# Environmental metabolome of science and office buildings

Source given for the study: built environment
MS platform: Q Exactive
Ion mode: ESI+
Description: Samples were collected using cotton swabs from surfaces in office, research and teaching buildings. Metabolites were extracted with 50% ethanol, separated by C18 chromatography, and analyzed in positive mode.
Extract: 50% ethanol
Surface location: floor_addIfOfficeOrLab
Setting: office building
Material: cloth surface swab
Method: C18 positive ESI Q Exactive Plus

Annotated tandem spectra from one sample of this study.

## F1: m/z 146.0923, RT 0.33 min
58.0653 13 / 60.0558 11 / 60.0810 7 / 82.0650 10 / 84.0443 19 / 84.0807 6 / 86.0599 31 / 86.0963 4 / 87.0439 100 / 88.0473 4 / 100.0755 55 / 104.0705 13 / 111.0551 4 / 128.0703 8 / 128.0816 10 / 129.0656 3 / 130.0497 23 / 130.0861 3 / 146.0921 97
Ion C5H12N3O2+, likely [M+H]+ of C5H11N3O2; structure open.
Assigned peaks: 146.0921 = precursor | 128.0816 = C5H10N3O+ loss of H2O | 104.0705 = C4H10NO2+ loss of CH2N2 | 87.0439 = C4H7O2+ loss of CH5N3 | 86.0599 = C4H8NO+ loss of CH4N2O | 84.0443 = C4H6NO+ loss of CH6N2O | 60.0810 = C3H10N+ loss of C2H2N2O2 | 58.0653 = C3H8N+ loss of C2H4N2O2
Candidates for C5H11N3O2 [M+H]+, with the chance of each: 4-guanidinobutanoic acid, NC(N)=NCCCC(=O)O (0.28) | 4-(hydrazinylmethylideneamino)butanoic acid, NN=CNCCCC(=O)O (0.10) | other (0.62)

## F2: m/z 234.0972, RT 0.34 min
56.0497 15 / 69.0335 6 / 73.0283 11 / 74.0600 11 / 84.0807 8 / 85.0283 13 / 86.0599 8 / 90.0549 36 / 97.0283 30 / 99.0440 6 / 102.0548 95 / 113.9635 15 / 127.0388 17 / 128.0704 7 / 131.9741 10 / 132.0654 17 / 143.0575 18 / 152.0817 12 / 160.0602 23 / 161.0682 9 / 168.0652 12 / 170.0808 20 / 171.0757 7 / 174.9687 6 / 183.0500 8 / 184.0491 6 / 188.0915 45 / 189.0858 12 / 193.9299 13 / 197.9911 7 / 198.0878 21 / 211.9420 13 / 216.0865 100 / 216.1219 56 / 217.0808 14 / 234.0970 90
Composition C9H16NO6+; not identified further.
Assigned peaks: 234.0970 = precursor | 216.0865 = C9H14NO5+ loss of H2O | 188.0915 = C8H14NO4+ loss of CH2O2 | 170.0808 = C8H12NO3+ loss of CH2O2 + H2O | 168.0652 = C8H10NO3+ loss of CH6O3 | 160.0602 = C6H10NO4+ loss of C3H6O2 | 132.0654 = C5H10NO3+ | 128.0704 = C6H10NO2+ | 127.0388 = C6H7O3+ | 102.0548 = C4H8NO2+ | 99.0440 = C5H7O2+ | 97.0283 = C5H5O2+ | 90.0549 = C3H8NO2+ | 86.0599 = C4H8NO+ | 85.0283 = C4H5O2+ | 84.0807 = C5H10N+ | 74.0600 = C3H8NO+ | 73.0283 = C3H5O2+ | 69.0335 = C4H5O+ | 56.0497 = C3H6N+

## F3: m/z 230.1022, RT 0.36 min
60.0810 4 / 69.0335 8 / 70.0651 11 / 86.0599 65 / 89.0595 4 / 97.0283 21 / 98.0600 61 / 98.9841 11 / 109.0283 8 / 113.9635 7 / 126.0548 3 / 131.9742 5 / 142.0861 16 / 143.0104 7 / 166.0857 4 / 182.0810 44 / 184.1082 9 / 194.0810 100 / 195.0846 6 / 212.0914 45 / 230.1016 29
Composition C10H16NO5+; not identified further.
Assigned peaks: 230.1016 = precursor | 212.0914 = C10H14NO4+ loss of H2O | 194.0810 = C10H12NO3+ loss of 2 H2O | 182.0810 = C9H12NO3+ loss of CH4O2 | 142.0861 = C7H12NO2+ loss of C3H4O3 | 109.0283 = C6H5O2+ | 98.0600 = C5H8NO+ | 97.0283 = C5H5O2+ | 89.0595 = C4H9O2+ | 86.0599 = C4H8NO+ | 70.0651 = C4H8N+ | 69.0335 = C4H5O+ | 60.0810 = C3H10N+
Candidates for C10H17NO6 [M+H-H2O]+, with the chance of each: 1-[(2,3,4,5-tetrahydroxyoxan-2-yl)methyl]pyrrolidin-2-one, O=C1CCCN1CC1(O)OCC(O)C(O)C1O (0.21) | O=C1CCCN1CC1(O)OC(CO)C(O)C1O (in silico) (0.08) | other (0.71)

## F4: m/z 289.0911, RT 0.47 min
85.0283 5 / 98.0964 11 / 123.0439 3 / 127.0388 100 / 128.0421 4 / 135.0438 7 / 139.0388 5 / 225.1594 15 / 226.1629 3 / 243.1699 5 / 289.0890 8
Composition C12H17O8+; not identified further. Likely class: Organooxygen compounds.
Assigned peaks: 289.0890 = precursor | 139.0388 = C7H7O3+ | 135.0438 = C8H7O2+ | 127.0388 = C6H7O3+ | 85.0283 = C4H5O2+

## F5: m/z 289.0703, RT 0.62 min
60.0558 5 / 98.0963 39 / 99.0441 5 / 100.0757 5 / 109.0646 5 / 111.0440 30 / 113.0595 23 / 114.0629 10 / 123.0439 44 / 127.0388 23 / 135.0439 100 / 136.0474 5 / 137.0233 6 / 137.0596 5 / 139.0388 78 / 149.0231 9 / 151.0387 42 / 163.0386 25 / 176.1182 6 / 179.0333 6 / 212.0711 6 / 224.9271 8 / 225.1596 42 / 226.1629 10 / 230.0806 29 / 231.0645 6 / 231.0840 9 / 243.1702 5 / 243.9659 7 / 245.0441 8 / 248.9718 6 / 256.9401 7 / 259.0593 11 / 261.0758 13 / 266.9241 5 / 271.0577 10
Ion C15H13O6+, likely [M+H]+ of C15H12O6; structure open.
Assigned peaks: 261.0758 = C14H13O5+ loss of CO | 259.0593 = C14H11O5+ loss of CH2O | 245.0441 = C13H9O5+ loss of C2H4O | 231.0645 = C13H11O4+ loss of C2H2O2 | 179.0333 = C9H7O4+ | 163.0386 = C9H7O3+ | 151.0387 = C8H7O3+ | 149.0231 = C8H5O3+ | 139.0388 = C7H7O3+ | 137.0596 = C8H9O2+ | 137.0233 = C7H5O3+ | 135.0439 = C8H7O2+ | 127.0388 = C6H7O3+ | 123.0439 = C7H7O2+ | 111.0440 = C6H7O2+ | 109.0646 = C7H9O+ | 99.0441 = C5H7O2+
Candidates for C15H12O6 [M+H]+, with the chance of each: 2-(2,6-dihydroxyphenyl)-5,7-dihydroxy-4H-chromen-3-one, O=C1Cc2c(O)cc(O)cc2OC1c1c(O)cccc1O (0.07) | Oc1ccc2c(c1)OC1c3c(O)cc(O)cc3OC2C1O (0.06) | O=C1C=CC(C2Oc3cc(O)cc(O)c3CC2O)=CC1=O (0.04) | other (0.83)

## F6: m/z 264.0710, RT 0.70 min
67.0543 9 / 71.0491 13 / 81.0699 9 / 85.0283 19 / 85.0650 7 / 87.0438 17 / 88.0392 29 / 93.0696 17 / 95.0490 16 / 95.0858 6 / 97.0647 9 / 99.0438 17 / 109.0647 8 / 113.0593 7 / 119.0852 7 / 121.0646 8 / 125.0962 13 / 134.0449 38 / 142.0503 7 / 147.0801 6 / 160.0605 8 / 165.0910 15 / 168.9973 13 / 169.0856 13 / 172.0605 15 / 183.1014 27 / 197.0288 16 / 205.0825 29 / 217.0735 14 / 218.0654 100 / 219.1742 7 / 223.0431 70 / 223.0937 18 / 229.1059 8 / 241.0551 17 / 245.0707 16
Composition C9H14NO8+; not identified further. Likely class: Carboxylic acids and derivatives.
Assigned peaks: 218.0654 = C8H12NO6+ loss of CH2O2 | 197.0288 = C5H9O8+ loss of C4H5N | 172.0605 = C7H10NO4+ loss of C2H4O4 | 168.9973 = C3H5O8+ loss of C6H9N | 160.0605 = C6H10NO4+ | 142.0503 = C6H8NO3+ | 134.0449 = C4H8NO4+ | 121.0646 = C8H9O+ | 113.0593 = C6H9O2+ | 109.0647 = C7H9O+ | 99.0438 = C5H7O2+ | 97.0647 = C6H9O+ | 95.0858 = C7H11+ | 95.0490 = C6H7O+ | 93.0696 = C7H9+ | 88.0392 = C3H6NO2+ | 87.0438 = C4H7O2+ | 85.0650 = C5H9O+ | 85.0283 = C4H5O2+ | 81.0699 = C6H9+ | 71.0491 = C4H7O+ | 67.0543 = C5H7+

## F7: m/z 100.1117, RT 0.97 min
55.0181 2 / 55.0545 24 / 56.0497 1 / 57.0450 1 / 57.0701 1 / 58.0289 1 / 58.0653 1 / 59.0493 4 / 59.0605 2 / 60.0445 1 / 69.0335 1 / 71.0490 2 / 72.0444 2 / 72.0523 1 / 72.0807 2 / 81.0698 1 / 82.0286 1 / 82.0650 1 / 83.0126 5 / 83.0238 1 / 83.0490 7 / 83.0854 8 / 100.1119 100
Composition C6H14N+; not identified further.
Assigned peaks: 100.1119 = precursor | 83.0854 = C6H11+ loss of NH3 | 72.0807 = C4H10N+ loss of C2H4 | 58.0653 = C3H8N+ loss of C3H6 | 57.0701 = C4H9+ loss of C2H5N | 56.0497 = C3H6N+ loss of C3H8 | 55.0545 = C4H7+ loss of C2H7N

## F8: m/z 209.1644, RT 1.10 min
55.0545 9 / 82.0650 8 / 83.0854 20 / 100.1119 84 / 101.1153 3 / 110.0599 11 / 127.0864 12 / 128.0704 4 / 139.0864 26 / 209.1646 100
Composition C12H21N2O+; not identified further.
Assigned peaks: 209.1646 = precursor | 139.0864 = C7H11N2O+ loss of C5H10 | 127.0864 = C6H11N2O+ loss of C6H10 | 110.0599 = C6H8NO+ loss of C6H13N | 100.1119 = C6H14N+ | 83.0854 = C6H11+ | 82.0650 = C5H8N+ | 55.0545 = C4H7+

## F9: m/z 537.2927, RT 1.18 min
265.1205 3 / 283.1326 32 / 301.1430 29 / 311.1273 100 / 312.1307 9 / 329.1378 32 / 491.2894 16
Not annotated.

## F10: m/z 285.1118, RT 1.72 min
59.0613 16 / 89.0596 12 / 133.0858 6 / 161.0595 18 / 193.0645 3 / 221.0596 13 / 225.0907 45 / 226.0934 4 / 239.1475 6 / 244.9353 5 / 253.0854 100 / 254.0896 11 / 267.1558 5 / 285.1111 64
Composition C17H17O4+; not identified further.
Assigned peaks: 285.1111 = precursor | 253.0854 = C16H13O3+ loss of CH4O | 225.0907 = C15H13O2+ loss of C2H4O2 | 221.0596 = C15H9O2+ loss of C2H8O2 | 161.0595 = C10H9O2+

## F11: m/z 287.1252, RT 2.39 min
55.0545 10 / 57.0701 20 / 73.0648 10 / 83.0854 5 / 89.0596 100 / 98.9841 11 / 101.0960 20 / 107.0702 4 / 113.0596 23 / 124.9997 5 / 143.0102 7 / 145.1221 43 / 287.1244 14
Ion C10H24O7P+, likely [M+H]+ of C10H23O7P; structure open.
Assigned peaks: 287.1244 = precursor | 145.1221 = C8H17O2+ | 143.0102 = C2H8O5P+ | 124.9997 = C2H6O4P+ | 113.0596 = C6H9O2+ | 101.0960 = C6H13O+ | 98.9841 = H4O4P+ | 89.0596 = C4H9O2+ | 83.0854 = C6H11+ | 73.0648 = C4H9O+ | 57.0701 = C4H9+ | 55.0545 = C4H7+
Candidates for C10H23O7P [M+H]+, with the chance of each: CCCCOCCOCCOP(=O)(O)OCCO (in silico) (0.09) | 2-[2-(2-butoxyethoxy)ethoxy]ethyl dihydrogen phosphate, CCCCOCCOCCOCCOP(=O)(O)O (in silico) (0.06) | other (0.85)

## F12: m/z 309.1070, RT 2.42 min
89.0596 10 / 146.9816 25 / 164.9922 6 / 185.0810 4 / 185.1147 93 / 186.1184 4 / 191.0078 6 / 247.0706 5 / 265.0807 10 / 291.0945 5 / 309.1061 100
Ion C10H23NaO7P+, likely [M+Na]+ of C10H23O7P; structure open. Likely class: Organic phosphoric acids and derivatives.
Assigned peaks: 309.1061 = precursor | 265.0807 = C8H19NaO6P+ loss of C2H4O | 247.0706 = C8H17NaO5P+ loss of C2H6O2 | 191.0078 = C4H9NaO5P+ | 185.1147 = C8H18NaO3+ | 185.0810 = C9H13O4+ | 164.9922 = C2H7NaO5P+ | 146.9816 = C2H5NaO4P+ | 89.0596 = C4H9O2+
Candidates for C10H23O7P [M+Na]+, with the chance of each: CCCCOCCOCCOP(=O)(O)OCCO (in silico) (0.10) | other (0.90)

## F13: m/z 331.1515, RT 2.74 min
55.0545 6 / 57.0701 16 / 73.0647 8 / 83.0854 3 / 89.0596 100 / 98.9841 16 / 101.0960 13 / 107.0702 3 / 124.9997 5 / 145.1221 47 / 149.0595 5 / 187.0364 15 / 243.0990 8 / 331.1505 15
Ion C12H28O8P+, likely [M+H]+ of C12H27O8P; structure open. Likely class: Organic phosphoric acids and derivatives.
Assigned peaks: 331.1505 = precursor | 243.0990 = C8H20O6P+ loss of C4H8O2 | 187.0364 = C4H12O6P+ | 149.0595 = C9H9O2+ | 145.1221 = C8H17O2+ | 124.9997 = C2H6O4P+ | 101.0960 = C6H13O+ | 98.9841 = H4O4P+ | 89.0596 = C4H9O2+ | 73.0647 = C4H9O+ | 57.0701 = C4H9+ | 55.0545 = C4H7+
Candidates for C12H27O8P [M+H]+, with the chance of each: CCCCOCCOCCOP(=O)(O)OCCOCCO (in silico) (0.19) | CCCCOCCOCCOCCOCCOP(=O)(O)O (0.03) | other (0.78)

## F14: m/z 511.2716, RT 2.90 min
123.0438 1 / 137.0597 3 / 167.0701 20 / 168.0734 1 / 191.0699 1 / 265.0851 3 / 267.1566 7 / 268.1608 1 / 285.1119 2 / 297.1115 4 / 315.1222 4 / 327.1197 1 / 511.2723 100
Ion C21H44NaO12+, likely [M+Na]+ of C21H44O12; structure open. This ion alone may not settle the call.
Assigned peaks: 511.2723 = precursor | 167.0701 = C9H11O3+ | 137.0597 = C8H9O2+

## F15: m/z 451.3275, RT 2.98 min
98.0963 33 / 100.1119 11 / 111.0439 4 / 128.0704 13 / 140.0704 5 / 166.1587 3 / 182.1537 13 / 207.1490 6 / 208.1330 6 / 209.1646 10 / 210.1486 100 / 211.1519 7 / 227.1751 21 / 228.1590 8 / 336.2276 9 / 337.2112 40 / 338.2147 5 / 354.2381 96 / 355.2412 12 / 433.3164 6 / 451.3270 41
Ion C24H43N4O4+, likely [M+H]+ of C24H42N4O4; structure open. Likely class: Lactams.
Assigned peaks: 451.3270 = precursor | 433.3164 = C24H41N4O3+ loss of H2O | 354.2381 = C18H32N3O4+ loss of C6H11N | 337.2112 = C18H29N2O4+ | 336.2276 = C18H30N3O3+ | 228.1590 = C12H22NO3+ | 227.1751 = C12H23N2O2+ | 210.1486 = C12H20NO2+ | 209.1646 = C12H21N2O+ | 208.1330 = C12H18NO2+ | 207.1490 = C12H19N2O+ | 182.1537 = C11H20NO+ | 140.0704 = C7H10NO2+ | 128.0704 = C6H10NO2+ | 111.0439 = C6H7O2+ | 100.1119 = C6H14N+ | 98.0963 = C6H12N+
Candidates for C24H42N4O4 [M+H]+, with the chance of each: O=C1CCCCC(=O)NCCCCCCNC(=O)CCCCC(=O)NCCCCC=CN1 (in silico) (0.15) | other (0.85)

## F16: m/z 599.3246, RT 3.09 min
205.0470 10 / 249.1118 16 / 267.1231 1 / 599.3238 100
Ion C25H52NaO14+, likely [M+Na]+ of C25H52O14; structure open. Likely class: Glycerolipids. This ion alone may not settle the call.
Assigned peaks: 599.3238 = precursor | 267.1231 = C14H19O5+ | 249.1118 = C14H17O4+

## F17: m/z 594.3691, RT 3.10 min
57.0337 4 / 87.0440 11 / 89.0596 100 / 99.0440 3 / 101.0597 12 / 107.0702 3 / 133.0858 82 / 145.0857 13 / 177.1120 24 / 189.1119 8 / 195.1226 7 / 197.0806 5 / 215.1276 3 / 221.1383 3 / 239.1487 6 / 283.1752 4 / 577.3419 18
Level 3: related to the [M+NH4]+ ion of dodecaethylene glycol, OCCOCCOCCOCCOCCOCCOCCOCCOCCOCCOCCOCCO, with +CH2O (+30.0106 Da). Likely C25H52O14, observed as [M+NH4]+. Treat the relationship as a lead only.
Assigned peaks: 577.3419 = C25H53O14+ loss of NH3 | 221.1383 = C10H21O5+ | 177.1120 = C8H17O4+ | 133.0858 = C6H13O3+ | 89.0596 = C4H9O2+ | 87.0440 = C4H7O2+

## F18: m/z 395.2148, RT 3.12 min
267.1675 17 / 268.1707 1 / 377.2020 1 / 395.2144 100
Ion C18H32N2NaO6+, likely [M+Na]+ of C18H32N2O6; structure open.
Assigned peaks: 395.2144 = precursor | 267.1675 = C12H24N2NaO3+
Candidates for C18H32N2O6 [M+Na]+, with the chance of each: O=C(O)CCCCC(=O)NCCCCCCNC(=O)CCCCC(=O)O (0.20) | other (0.80)
